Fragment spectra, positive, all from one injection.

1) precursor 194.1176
ions = {81.0706: 1.0, 89.0602: 3.9, 107.0496: (3.3, "C7H7O+ (loss of C4H9NO)"), 109.9588: 1.5, 113.9639: 7.4, 125.9640: 0.9, 131.9743: 4.2, 135.0441: (50.0, "C8H7O2+ (loss of C3H9N)"), 135.1167: 1.2, 136.0473: 5.5, 137.0598: 1.6, 138.0658: 1.4, 184.0929: 2.6, 194.1174: (100.0, "C11H16NO2+ (precursor)")}
What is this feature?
Ion formula C11H16NO2+; adduct and structure open. Observed at 271 s.

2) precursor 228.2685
ions = {81.0706: 1.1, 83.0869: 1.0, 85.1025: 0.6, 95.0859: 1.7, 109.1014: 2.3, 116.1436: (21.5, "C7H18N+"), 117.1484: 1.4, 148.0869: 1.5, 163.9420: 0.9, 175.1506: 0.8, 189.1134: 1.2, 211.1295: 0.6, 228.2684: (100.0, "C15H34N+ (precursor)")}
Which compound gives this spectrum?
Ion formula C15H34N+; adduct and structure open. Class: Organonitrogen compounds. Observed at 269 s.

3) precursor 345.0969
ions = {163.0389: (3.9, "C9H7O3+"), 167.0338: (8.5, "C8H7O4+"), 229.0856: (5.2, "C14H13O3+"), 257.0805: (8.7, "C15H13O4+ (loss of C3H4O3)"), 258.0840: 1.7, 284.0674: (5.4, "C16H12O5+•"), 285.0741: 3.2, 301.0700: (2.1, "C16H13O6+ (loss of C2H4O)"), 303.0858: (1.8, "C16H15O6+ (loss of C2H2O)"), 316.0552: 1.1, 329.0651: (21.3, "C17H13O7+ (loss of CH4)"), 330.0708: 9.5, 331.0753: 1.5, 345.0966: (100.0, "C18H17O7+ (precursor)")}
What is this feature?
Likely formula C18H16O7 ([M+H]+, ion C18H17O7+). Class: Flavonoids. Observed at 272 s.

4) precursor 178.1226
ions = {88.0219: 2.4, 91.0547: (13.2, "C7H7+ (loss of C4H9NO)"), 95.0868: 1.3, 97.9915: 3.2, 116.0020: 2.9, 119.0493: (46.8, "C8H7O+ (loss of C3H9N)"), 119.0869: 1.3, 120.0525: 4.3, 121.0662: 1.9, 147.0439: 6.9, 155.9745: 4.7, 172.9521: 2.3, 174.9867: 1.4, 178.1225: (100.0, "C11H16NO+ (precursor)")}
Best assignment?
Ion formula C11H16NO+; adduct and structure open. Observed at 274 s.

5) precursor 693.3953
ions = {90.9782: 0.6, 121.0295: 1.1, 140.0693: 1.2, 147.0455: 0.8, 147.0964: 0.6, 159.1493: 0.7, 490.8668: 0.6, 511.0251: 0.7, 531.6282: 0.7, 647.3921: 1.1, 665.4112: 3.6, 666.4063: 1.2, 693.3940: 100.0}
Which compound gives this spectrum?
Not annotated. Observed at 269 s.

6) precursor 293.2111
ions = {79.0548: (26.5, "C6H7+"), 81.0704: (33.2, "C6H9+"), 93.0703: (33.9, "C7H9+"), 95.0496: (27.7, "C6H7O+"), 107.0494: (33.7, "C7H7O+"), 107.0859: (36.0, "C8H11+"), 109.1015: (26.3, "C8H13+"), 137.0960: (33.0, "C9H13O+"), 147.1168: (25.9, "C11H15+"), 149.0981: 42.5, 151.1116: (26.8, "C10H15O+"), 191.1429: (26.8, "C13H19O+"), 275.2002: (100.0, "C18H27O2+ (loss of H2O)"), 293.2103: (46.8, "C18H29O3+ (precursor)")}
Identity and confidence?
Ion formula C18H29O3+; adduct and structure open. Class: Fatty Acyls. Observed at 273 s.

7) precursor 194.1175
ions = {89.0602: 5.0, 107.0494: (2.4, "C7H7O+ (loss of C4H9NO)"), 109.1017: 1.4, 109.9588: 1.2, 113.9639: 8.8, 131.9742: 4.5, 133.0860: 1.2, 135.0441: (47.4, "C8H7O2+ (loss of C3H9N)"), 136.0475: 3.9, 138.0661: 1.4, 149.9613: 1.4, 166.0862: 1.2, 184.0932: 2.4, 194.1175: (100.0, "C11H16NO2+ (precursor)")}
Which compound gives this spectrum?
Ion formula C11H16NO2+; adduct and structure open. Observed at 277 s.

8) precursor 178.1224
ions = {81.0704: (2.3, "C6H9+ (loss of C5H7NO)"), 88.0221: 2.8, 91.0547: (12.3, "C7H7+ (loss of C4H9NO)"), 95.0860: (2.5, "C7H11+ (loss of C4H5NO)"), 97.9918: 3.6, 116.0022: 2.9, 119.0493: (44.8, "C8H7O+ (loss of C3H9N)"), 119.0871: 1.7, 120.0541: 4.0, 133.1027: 1.7, 147.0441: 6.4, 155.9746: 5.7, 161.1345: 1.8, 178.1225: (100.0, "C11H16NO+ (precursor)")}
Annotation?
Ion formula C11H16NO+; adduct and structure open. Observed at 280 s.

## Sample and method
Species named by the depositors: Homo sapiens
Acquired on: Q Exactive
Study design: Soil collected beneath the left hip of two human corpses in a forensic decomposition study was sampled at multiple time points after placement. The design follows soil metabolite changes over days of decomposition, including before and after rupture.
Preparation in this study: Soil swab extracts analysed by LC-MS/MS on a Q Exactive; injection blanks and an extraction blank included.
Run details: material: soil beneath corpse left hip; treatment: corpse decomposition; health: post rupture; time: 10 days since placement; setting: pine forest
Title: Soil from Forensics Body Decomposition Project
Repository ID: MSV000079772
